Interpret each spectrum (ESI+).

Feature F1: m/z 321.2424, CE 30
97.102:713[C7H13+] 109.101:658[C8H13+] 123.116:999[C9H15+] 203.025:720 283.756:732 303.232:644[C20H31O2+]
ID: Composition C20H33O3+; not identified further. RT = 93 s.
Chance of each structure for C20H32O3 [M+H]+: CC1CCC2C(C)(C)CCCC2(C)C1(O)CCC1=CCOC1=O (13%) | CC1CCC2C(C)(C)CCCC2(C)C1(O)CCC1=CC(=O)OC1 (9%) | none of these (78%)

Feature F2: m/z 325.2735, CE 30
69.070:573[C5H9+] 95.085:880[C7H11+] 106.981:714 109.101:999[C8H13+] 121.100:719[C9H13+] 121.141:473 123.080:699[C8H11O+] 123.117:633[C9H15+] 125.096:638[C8H13O+] 149.132:837[C11H17+] 211.171:542 236.224:477 307.265:559 325.273:653[C20H37O3+ precursor]
ID: Composition C20H37O3+; not identified further. RT = 91 s

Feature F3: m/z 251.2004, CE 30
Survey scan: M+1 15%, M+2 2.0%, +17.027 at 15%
71.085:60[C5H11+] 71.903:50 83.942:50 104.898:63 109.065:99[C7H9O+] 109.102:58[C8H13+] 123.080:85[C8H11O+] 123.117:137[C9H15+] 135.117:62[C10H15+] 151.112:999[C10H15O+] 152.119:101 233.190:65[C16H25O+] 251.201:835[C16H27O2+ precursor]
ID: Composition C16H27O2+; not identified further. RT = 94 s

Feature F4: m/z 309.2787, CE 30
109.102:906[C8H13+] 111.080:999[C7H11O+] 111.115:752 121.100:884[C9H13+] 123.080:890[C8H11O+] 123.117:896[C9H15+] 153.903:730 165.128:772 172.795:698 291.234:762
ID: Composition C20H37O2+; not identified further. RT = 99 s

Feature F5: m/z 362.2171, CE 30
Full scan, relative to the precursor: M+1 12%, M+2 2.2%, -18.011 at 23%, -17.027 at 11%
71.049:202[C4H7O+] 87.961:257 97.064:435[C6H9O+] 99.044:999[C5H7O2+] 113.060:334[C6H9O2+] 115.075:344[C6H11O2+] 123.081:303[C8H11O+] 297.237:272
ID: Composition C17H32NO7+; not identified further. RT = 97 s.
Chance of each structure for C17H28O7 [M+NH4]+: [6-oxo-6-(2-prop-2-enoyloxyethoxy)hexyl] 6-hydroxyhexanoate, C=CC(=O)OCCOC(=O)CCCCCOC(=O)CCCCCO (11%) | C=CC(=O)OCCCOC(C1COC(C)(C)O1)C1COC(C)(C)O1 (4%) | none of these (85%)

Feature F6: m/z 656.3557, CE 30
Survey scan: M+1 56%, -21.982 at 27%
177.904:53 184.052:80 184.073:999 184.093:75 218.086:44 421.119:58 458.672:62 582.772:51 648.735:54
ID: No annotation. RT = 104 s

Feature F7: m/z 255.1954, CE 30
69.070:541[C5H9+] 90.878:429 95.085:443[C7H11+] 97.101:508[C7H13+] 107.086:476[C8H11+] 111.044:999[C6H7O2+] 121.100:494[C9H13+] 137.097:475[C9H13O+] 167.107:411[C10H15O2+] 191.107:507 191.179:728[C14H23+] 194.251:505 195.139:592
ID: Ion C15H27O3+, likely [M+H]+ of C15H26O3; structure open. RT = 96 s

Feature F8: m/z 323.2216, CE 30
83.049:956[C5H7O+] 95.086:547[C7H11+] 109.101:807[C8H13+] 111.080:845[C7H11O+] 123.081:591[C8H11O+] 123.116:999[C9H15+] 223.167:583
ID: Composition C19H31O4+; not identified further. RT = 89 s

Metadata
Source: Caenorhabditis elegans
Mass spectrometer: Thermo Orbitrap ID-X Tribrid
Run details: medium: NGM plates with OP50, 51 mM NaCl; genotype: osm-8(dr170) ptr-23(dr180) double mutant; time: day 1 adult; material: whole worms (day 1 adults); method: positive mode lipidomics, C18; chromatography: Reversed phase; Thermo Accucore Vanquish C18+ UHPLC (100 x 2.1mm, 1.5um)
Project: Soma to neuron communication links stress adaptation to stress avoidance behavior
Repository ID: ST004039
